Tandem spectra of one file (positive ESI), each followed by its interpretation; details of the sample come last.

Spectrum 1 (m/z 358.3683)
70.0652|1
88.0760|3
102.0915|1
106.0867|4
121.0653|1
161.0299|1
310.3116|1 (C20H40NO+ loss of C2H8O)
314.3428|1 (C20H44NO+ loss of C2H4O)
340.3586|10 (C22H46NO+ loss of H2O)
341.3626|2
356.3301|1
358.3691|100 (C22H48NO2+ (precursor))
Annotation?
Composition C22H48NO2+; not identified further. Confidence 1.00. Elutes at 1363 s.

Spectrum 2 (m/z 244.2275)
57.0699|10 (C4H9+)
62.0601|100 (C2H8NO+)
63.0637|3
67.0542|9 (C5H7+)
69.0702|4 (C5H9+)
71.0856|36 (C5H11+)
81.0701|13 (C6H9+)
83.0858|9 (C6H11+)
85.1015|29 (C6H13+)
95.0858|37 (C7H11+)
96.0891|3
97.1014|4 (C7H13+)
109.1016|15 (C8H13+)
123.1171|3 (C9H15+)
226.2175|47 (C14H28NO+ loss of H2O)
227.2017|44 (C14H27O2+ loss of NH3)
227.2207|7
228.2050|8
Best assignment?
[M+H]+ of N-lauroylethanolamine (C14H29NO2); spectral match. CCCCCCCCCCCC(=O)NCCO Branching and double-bond position are not determined by this spectrum. Compound class: Organic nitrogen compounds / Organonitrogen compounds. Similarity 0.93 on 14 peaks. Elutes at 1241 s.

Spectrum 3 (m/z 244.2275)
57.0699|12 (C4H9+)
62.0601|100 (C2H8NO+)
67.0543|11 (C5H7+)
69.0699|4 (C5H9+)
71.0857|45 (C5H11+)
81.0701|16 (C6H9+)
83.0858|12 (C6H11+)
85.1013|27 (C6H13+)
95.0860|37 (C7H11+)
97.1013|7 (C7H13+)
109.1014|14 (C8H13+)
120.0812|3
131.0018|4
149.0128|3
226.2172|58 (C14H28NO+ loss of H2O)
227.2014|54 (C14H27O2+ loss of NH3)
227.2213|9
228.2047|9
What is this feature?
[M+H]+, C14H29NO2, CCCCCCCCCCCC(=O)NCCO, N-lauroylethanolamine [level 2] Chain isomers are possible. Class: Organic nitrogen compounds > Organonitrogen compounds. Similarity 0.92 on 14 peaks. Elutes at 1235 s.

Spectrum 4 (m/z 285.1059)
92.0496|2
92.9830|2
165.0124|2
166.0201|8
183.0925|2
208.0670|12 (C10H12N2OS+•)
209.0702|1
210.0796|3
215.0639|2
226.2173|2
242.0522|2
243.0593|100 (C13H11N2OS+ loss of C3H6)
244.0626|16
245.0557|4
285.1064|36 (C16H17N2OS+ (precursor))
Annotation?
Ion C16H17N2OS+, likely [M+H]+ of C16H16N2OS; structure open. Likely class: Benzothiazoles. Confidence 0.98. Elutes at 1359 s.
Possible structures for C16H16N2OS [M+H]+ (probability): CC(C)n1c(=O)sc2cc(Nc3ccccc3)ccc21 (in silico): 12%; CCCn1c(=O)sc2cc(Nc3ccccc3)ccc21 (in silico): 3%; none of these: 85%

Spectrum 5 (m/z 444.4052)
71.0856|1
85.1013|2
88.0758|6 (C4H10NO+)
89.0600|5
102.0913|1
133.0862|1
338.3429|100 (C22H44NO+)
339.3464|23
340.3500|4
353.2001|1
371.2115|3
372.2137|1
373.2271|2
426.3958|11 (C26H52NO3+ loss of H2O)
427.4001|3
444.4063|89 (C26H54NO4+ (precursor))
Annotation?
Ion C26H54NO4+, likely [M+H]+ of C26H53NO4; structure open. Confidence 0.86. Elutes at 1266 s.
Possible structures for C26H53NO4 [M+H]+ (probability): CCCCCCCCC=CCCCCCCCCN(CCO)CCOCCOCCO (in silico): 15%; none of these: 85%

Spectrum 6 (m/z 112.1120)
55.0542|1
56.9649|10
58.0651|12 (C3H8N+ loss of C4H6)
68.0498|9 (C4H6N+ loss of C3H8)
69.0703|1
70.0652|43 (C4H8N+ loss of C3H6)
71.0708|2
79.0545|4
81.0701|8 (C6H9+ loss of CH5N)
82.0653|5 (C5H8N+ loss of C2H6)
82.9806|13
83.0733|3
84.0811|9 (C5H10N+ loss of C2H4)
86.9748|1
96.0806|1
97.0887|2
110.0604|4
112.1124|100 (C7H14N+ (precursor))
Which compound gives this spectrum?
Ion C7H14N+, likely [M+H]+ of C7H13N; structure open. Confidence 0.92. Elutes at 1248 s.

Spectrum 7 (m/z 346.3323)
71.0859|2
74.0603|7 (C3H8NO+)
85.0286|2
85.1018|2
86.0606|2
88.0759|7 (C4H10NO+)
118.0867|5 (C5H12NO2+)
122.0816|10 (C4H12NO3+)
234.1503|2
284.2956|2
298.3116|100 (C19H40NO+ loss of CH4O2)
299.3150|22
300.3184|2
318.2418|2
328.3224|8 (C20H42NO2+ loss of H2O)
329.3264|2
343.2463|2
346.3329|86 (C20H44NO3+ (precursor))
Best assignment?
Composition C20H44NO3+; not identified further. Likely class: Organonitrogen compounds. Confidence 1.00. Elutes at 1236 s.
Possible structures for C20H44NO3 [M]+ (probability): CCCCCCCCCCCCCCCC[N+](O)(CCO)CCO (in silico): 18%; none of these: 82%

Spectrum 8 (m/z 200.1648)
58.0652|13 (C3H8N+)
68.0495|1
69.0699|1
70.0652|35 (C4H8N+)
71.0689|2
79.0545|2
81.0701|8 (C6H9+)
82.0655|1
83.0731|1
83.0859|2
84.0810|12 (C5H10N+)
97.0891|1
110.0968|2
112.1123|100 (C7H14N+ loss of C4H8O2)
113.1161|9
What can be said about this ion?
Ion C11H22NO2+, likely [M+H]+ of C11H21NO2; structure open. Confidence 0.99. Elutes at 1254 s.

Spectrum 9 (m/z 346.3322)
71.0858|2
74.0603|8 (C3H8NO+)
85.0287|3
85.1016|2
86.0603|1
88.0759|7 (C4H10NO+)
118.0866|6 (C5H12NO2+)
122.0817|11 (C4H12NO3+)
234.1496|2
266.2852|1
284.2959|3
298.3114|100 (C19H40NO+ loss of CH4O2)
299.3151|21
300.3188|3
318.2417|3
328.3222|8 (C20H42NO2+ loss of H2O)
329.3253|2
346.3328|87 (C20H44NO3+ (precursor))
Identity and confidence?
Composition C20H44NO3+; not identified further. Likely class: Organonitrogen compounds. Confidence 1.00. Elutes at 1234 s.
Possible structures for C20H44NO3 [M]+ (probability): CCCCCCCCCCCCCCCC[N+](O)(CCO)CCO (in silico): 18%; none of these: 82%

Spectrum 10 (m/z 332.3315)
57.0703|1
58.0651|5 (C3H8N+)
71.0857|11 (C5H11+)
73.0649|1
83.0857|2
85.1014|15 (C6H13+)
89.0599|26
91.0544|59 (C7H7+)
92.0577|5
95.0851|1
99.1173|1
133.0863|5
195.1230|1
233.0712|1
240.2698|88 (C16H34N+ loss of C7H8)
241.2731|17
242.2769|1
332.3326|100 (C23H42N+ (precursor))
Identity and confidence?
Benzyl-dimethyl-tetradecylammonium, CCCCCCCCCCCCCC[N+](C)(C)Cc1ccccc1 or a close isomer (C23H42N, [M]+). Likely class: Benzene and substituted derivatives. Confidence 0.92. Elutes at 1349 s.
Possible structures for C23H42N [M]+ (probability): Benzyl-dimethyl-tetradecylammonium, CCCCCCCCCCCCCC[N+](C)(C)Cc1ccccc1: 92%; none of these: 8%

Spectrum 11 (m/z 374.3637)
72.0807|1
88.0759|5 (C4H10NO+)
102.0916|3
204.0431|5
205.0511|12
206.0553|1
226.2177|1
268.3007|1
299.1545|1
312.3272|81 (C20H42NO+ loss of C2H6O2)
313.3307|19
314.3345|2
356.3538|7 (C22H46NO2+ loss of H2O)
357.3567|2
372.2916|3
374.3643|100 (C22H48NO3+ (precursor))
Which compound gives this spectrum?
Ion C22H48NO3+, likely [M+H]+ of C22H47NO3; structure open. Likely class: Organonitrogen compounds. Confidence 0.97. Elutes at 1228 s.
Possible structures for C22H47NO3 [M+H]+ (probability): 2-[hexadecyl-[2-(2-hydroxyethoxy)ethyl]amino]ethanol, CCCCCCCCCCCCCCCCN(CCO)CCOCCO: 42%; none of these: 58%

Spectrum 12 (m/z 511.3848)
71.0856|16 (C5H11+)
73.0644|3
83.0860|3
85.1015|22 (C6H13+)
86.1049|2
87.0445|5 (C4H7O2+)
89.0599|100 (C4H9O2+)
90.0636|5
99.1170|3
117.0916|3
133.0863|33 (C6H13O3+)
177.1130|4 (C8H17O4+)
213.0450|2
224.2016|2
226.2173|5
233.0700|2
253.1427|2
254.2488|2
Annotation?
Composition C26H55O9+; not identified further. Likely class: Organooxygen compounds. Confidence 1.00. Elutes at 1382 s.

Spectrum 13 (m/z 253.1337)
92.0496|1 (C6H6N+)
129.0700|1
156.0813|3 (C11H10N+ loss of C5H7NO)
160.0766|1
176.0952|2
183.0921|1 (C12H11N2+ loss of C4H6O)
184.0763|2 (C12H10NO+ loss of C4H7N)
189.0442|1
210.0795|5 (C13H10N2O+•)
211.0873|29 (C13H11N2O+ loss of C3H6)
212.0905|4
223.0873|4 (C14H11N2O+ loss of C2H6)
224.0911|1
233.0703|2
237.1031|6 (C15H13N2O+ loss of CH4)
238.1109|33 (C15H14N2O+•)
239.1142|5
253.1344|100 (C16H17N2O+ (precursor))
Annotation?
Ion C16H17N2O+, likely [M+H]+ of C16H16N2O; structure open. Confidence 0.94. Elutes at 1338 s.

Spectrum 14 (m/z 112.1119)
56.9647|42
58.0650|9 (C3H8N+ loss of C4H6)
65.0386|3
68.0493|8 (C4H6N+ loss of C3H8)
69.0705|3 (C5H9+ loss of C2H5N)
70.0653|43 (C4H8N+ loss of C3H6)
72.9368|5
79.0543|7
81.0703|12 (C6H9+ loss of CH5N)
82.0651|11 (C5H8N+ loss of C2H6)
82.9809|29
83.0723|4
84.0811|13 (C5H10N+ loss of C2H4)
86.9756|4
96.0808|3 (C6H10N+ loss of CH4)
99.9476|4
110.0606|12
112.1124|100 (C7H14N+ (precursor))
Annotation?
Ion C7H14N+, likely [M+H]+ of C7H13N; structure open. Confidence 0.91. Elutes at 1300 s.

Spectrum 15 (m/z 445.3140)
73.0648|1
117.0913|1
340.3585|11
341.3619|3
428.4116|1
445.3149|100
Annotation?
Unknown. Elutes at 1367 s.

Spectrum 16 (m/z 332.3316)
57.0696|1
58.0652|6 (C3H8N+)
71.0857|10 (C5H11+)
73.0651|2
83.0856|2
85.1014|13 (C6H13+)
89.0599|21
91.0544|59 (C7H7+)
92.0579|4
99.1174|1
133.0867|5
233.0699|1
240.2695|89 (C16H34N+ loss of C7H8)
241.2728|15
242.2763|1
332.3322|100 (C23H42N+ (precursor))
Annotation?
Benzyl-dimethyl-tetradecylammonium, CCCCCCCCCCCCCC[N+](C)(C)Cc1ccccc1 or a close isomer (C23H42N, [M]+). Likely class: Benzene and substituted derivatives. Confidence 0.92. Elutes at 1350 s.
Possible structures for C23H42N [M]+ (probability): Benzyl-dimethyl-tetradecylammonium, CCCCCCCCCCCCCC[N+](C)(C)Cc1ccccc1: 92%; none of these: 8%

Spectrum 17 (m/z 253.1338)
92.0498|2 (C6H6N+)
129.0702|1 (C10H9+)
156.0815|3 (C11H10N+ loss of C5H7NO)
160.0766|1
176.0948|1
183.0924|1 (C12H11N2+ loss of C4H6O)
184.0763|2 (C12H10NO+ loss of C4H7N)
189.0444|1
210.0795|5 (C13H10N2O+•)
211.0873|29 (C13H11N2O+ loss of C3H6)
212.0907|4
223.0874|4 (C14H11N2O+ loss of C2H6)
224.0925|1
233.0706|2
237.1031|6 (C15H13N2O+ loss of CH4)
238.1108|32 (C15H14N2O+•)
239.1144|5
253.1344|100 (C16H17N2O+ (precursor))
What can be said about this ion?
Ion C16H17N2O+, likely [M+H]+ of C16H16N2O; structure open. Confidence 0.94. Elutes at 1341 s.

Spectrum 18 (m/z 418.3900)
88.0760|2
102.0916|1
226.2175|1
248.0700|1
249.0776|4
275.1401|1
312.3272|100 (C20H42NO+)
313.3304|22
314.3333|3
329.1822|1
400.3802|10 (C24H50NO3+ loss of H2O)
401.3839|3
418.3905|71 (C24H52NO4+ (precursor))
Annotation?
Ion C24H52NO4+, likely [M+H]+ of C24H51NO4; structure open. Likely class: Organonitrogen compounds. Confidence 0.93. Elutes at 1227 s.
Possible structures for C24H51NO4 [M+H]+ (probability): CCCCCCCCCCCCCCCCN(CCO)CCOCCOCCO (in silico): 20%; none of these: 80%

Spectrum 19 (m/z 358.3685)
88.0761|3
106.0865|3
121.0651|4
161.0968|1
310.3119|4 (C20H40NO+ loss of C2H8O)
310.3481|1 (C21H44N+ loss of CH4O2)
340.3585|10 (C22H46NO+ loss of H2O)
341.3624|2
356.3178|2
358.3692|100 (C22H48NO2+ (precursor))
What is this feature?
Composition C22H48NO2+; not identified further. Confidence 1.00. Elutes at 1357 s.

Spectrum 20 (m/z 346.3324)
71.0857|2
74.0603|8 (C3H8NO+)
85.0285|2
85.1014|2
86.0603|2
88.0759|6 (C4H10NO+)
118.0868|5 (C5H12NO2+)
122.0815|10 (C4H12NO3+)
188.1446|2
234.1501|4
271.1226|2
298.3118|100 (C19H40NO+ loss of CH4O2)
299.3149|21
300.3181|3
318.2415|9
319.2446|2
328.3225|7 (C20H42NO2+ loss of H2O)
346.3329|87 (C20H44NO3+ (precursor))
Which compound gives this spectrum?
Composition C20H44NO3+; not identified further. Likely class: Organonitrogen compounds. Confidence 1.00. Elutes at 1231 s.
Possible structures for C20H44NO3 [M]+ (probability): CCCCCCCCCCCCCCCC[N+](O)(CCO)CCO (in silico): 18%; none of these: 82%

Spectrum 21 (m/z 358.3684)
70.0651|1
88.0759|3
102.0917|1
106.0866|4
121.0651|3
147.0815|1
161.0969|1
310.3112|2 (C20H40NO+ loss of C2H8O)
310.3476|1 (C21H44N+ loss of CH4O2)
311.3156|1
314.3425|1 (C20H44NO+ loss of C2H4O)
340.3585|9 (C22H46NO+ loss of H2O)
341.3619|2
356.3178|1
358.3691|100 (C22H48NO2+ (precursor))
What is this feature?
Composition C22H48NO2+; not identified further. Confidence 1.00. Elutes at 1358 s.

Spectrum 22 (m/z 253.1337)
92.0497|2 (C6H6N+)
129.0702|1
156.0812|3 (C11H10N+ loss of C5H7NO)
176.0949|1
183.0925|1 (C12H11N2+ loss of C4H6O)
184.0762|2 (C12H10NO+ loss of C4H7N)
189.0443|2
207.0547|1
210.0796|4 (C13H10N2O+•)
211.0873|28 (C13H11N2O+ loss of C3H6)
212.0905|4
223.0874|4 (C14H11N2O+ loss of C2H6)
233.0706|3
237.1029|5 (C15H13N2O+ loss of CH4)
238.1108|30 (C15H14N2O+•)
239.1142|5
251.0815|1
253.1344|100 (C16H17N2O+ (precursor))
Best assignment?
Ion C16H17N2O+, likely [M+H]+ of C16H16N2O; structure open. Confidence 0.94. Elutes at 1336 s.

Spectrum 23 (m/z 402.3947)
70.0649|1
88.0761|4 (C4H10NO+)
102.0918|3 (C5H12NO+)
121.0654|1
200.2018|2
201.2053|1
239.1324|1
257.1439|1
296.2953|1
297.2993|2
338.3430|4 (C22H44NO+ loss of C2H8O2)
340.3586|66 (C22H46NO+ loss of C2H6O2)
341.3621|16
342.3651|2
384.3847|6 (C24H50NO2+ loss of H2O)
385.3885|2
400.3796|4
402.3956|100 (C24H52NO3+ (precursor))
What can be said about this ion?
Ion C24H52NO3+, likely [M+H]+ of C24H51NO3; structure open. Likely class: Organonitrogen compounds. Confidence 0.80. Elutes at 1366 s.
Possible structures for C24H51NO3 [M+H]+ (probability): 2-[2-(2-hydroxyethoxy)ethyl-octadecylamino]ethanol, CCCCCCCCCCCCCCCCCCN(CCO)CCOCCO: 13%; none of these: 87%

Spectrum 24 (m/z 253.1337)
92.0496|2 (C6H6N+)
129.0704|1
139.0524|1
156.0813|3 (C11H10N+ loss of C5H7NO)
160.0762|1
176.0951|2
183.0922|1 (C12H11N2+ loss of C4H6O)
184.0763|2 (C12H10NO+ loss of C4H7N)
189.0442|1
210.0796|5 (C13H10N2O+•)
211.0872|29 (C13H11N2O+ loss of C3H6)
212.0906|4
223.0874|4 (C14H11N2O+ loss of C2H6)
233.0704|2
237.1032|5 (C15H13N2O+ loss of CH4)
238.1108|30 (C15H14N2O+•)
239.1140|5
253.1344|100 (C16H17N2O+ (precursor))
Identity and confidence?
Ion C16H17N2O+, likely [M+H]+ of C16H16N2O; structure open. Confidence 0.94. Elutes at 1342 s.

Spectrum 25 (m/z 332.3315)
58.0652|4 (C3H8N+)
69.0700|1
71.0857|12 (C5H11+)
73.0648|11
83.0853|2
85.1015|14 (C6H13+)
89.0599|27
91.0544|62 (C7H7+)
92.0582|5
99.1172|1
107.0709|1
133.0864|5
195.1239|2
240.2694|84 (C16H34N+ loss of C7H8)
241.2728|16
242.2765|2
259.1572|1
332.3322|100 (C23H42N+ (precursor))
Best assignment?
Benzyl-dimethyl-tetradecylammonium, CCCCCCCCCCCCCC[N+](C)(C)Cc1ccccc1 or a close isomer (C23H42N, [M]+). Confidence 0.92. Elutes at 1354 s.
Possible structures for C23H42N [M]+ (probability): Benzyl-dimethyl-tetradecylammonium, CCCCCCCCCCCCCC[N+](C)(C)Cc1ccccc1: 92%; none of these: 8%

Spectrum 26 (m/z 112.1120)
56.9647|20
58.0652|10 (C3H8N+ loss of C4H6)
67.0416|2
68.0497|12 (C4H6N+ loss of C3H8)
69.0700|2 (C5H9+ loss of C2H5N)
70.0652|39 (C4H8N+ loss of C3H6)
71.0703|2
79.0545|6
81.0701|7 (C6H9+ loss of CH5N)
82.0650|5 (C5H8N+ loss of C2H6)
82.9805|24
83.0729|4
84.0810|10 (C5H10N+ loss of C2H4)
86.9752|2
90.9484|2
99.9482|2
110.0604|7
112.1124|100 (C7H14N+ (precursor))
Identity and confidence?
Ion C7H14N+, likely [M+H]+ of C7H13N; structure open. Confidence 0.92. Elutes at 1247 s.

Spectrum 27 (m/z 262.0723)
67.0543|52 (C5H7+)
71.0859|4
79.0548|4
81.0704|4 (C6H9+)
83.0861|4 (C6H11+)
93.0701|19 (C7H9+)
95.0858|100 (C7H11+)
99.0263|4
127.0584|4
131.0018|14
136.0210|5 (C7H6NS+)
149.0130|4
167.9940|51 (C7H6NS2+ loss of C7H10)
168.9974|5
214.0679|4 (C13H12NS+ loss of CH4S)
228.0844|7 (C14H14NS+ loss of H2S)
260.1656|41
262.0732|29 (C14H16NS2+ (precursor))
Which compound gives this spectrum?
Ion C14H16NS2+, likely [M+H]+ of C14H15NS2; structure open. Likely class: Benzothiazoles. Confidence 0.93. Elutes at 1227 s.

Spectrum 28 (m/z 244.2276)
57.0699|9 (C4H9+)
62.0601|100 (C2H8NO+)
63.0638|4
67.0545|10 (C5H7+)
69.0698|3 (C5H9+)
71.0857|37 (C5H11+)
72.0890|3
81.0701|14 (C6H9+)
83.0858|10 (C6H11+)
85.1014|30 (C6H13+)
95.0858|39 (C7H11+)
96.0891|3
97.1015|5 (C7H13+)
109.1016|17 (C8H13+)
226.2175|51 (C14H28NO+ loss of H2O)
227.2017|48 (C14H27O2+ loss of NH3)
227.2207|8
228.2048|9
What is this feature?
Putatively N-lauroylethanolamine (C14H29NO2, [M+H]+): CCCCCCCCCCCC(=O)NCCO The spectrum does not place double bonds or branches. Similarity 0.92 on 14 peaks. Elutes at 1236 s.

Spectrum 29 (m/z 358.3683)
70.0652|1
71.0855|1 (C5H11+)
88.0759|3
102.0915|1
106.0866|5
121.0654|1
310.3116|1 (C20H40NO+ loss of C2H8O)
314.3427|1 (C20H44NO+ loss of C2H4O)
340.3586|10 (C22H46NO+ loss of H2O)
341.3622|2
358.3692|100 (C22H48NO2+ (precursor))
Best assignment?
Composition C22H48NO2+; not identified further. Confidence 1.00. Elutes at 1361 s.

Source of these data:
Instrument: maXis
Preparation in this study: Cultures grown in DMBgly, KsB, MM9 or R4 media; extracts analysed by LC-MS/MS on a maXis qTOF.
Study design: Paired omics dataset of Pseudomonas, Streptomyces and Nocardia strains grown in different media, with medium controls and blanks. Metabolites were profiled by LC-MS for molecular networking.
Medium: R4
Run type: medium control
Dataset: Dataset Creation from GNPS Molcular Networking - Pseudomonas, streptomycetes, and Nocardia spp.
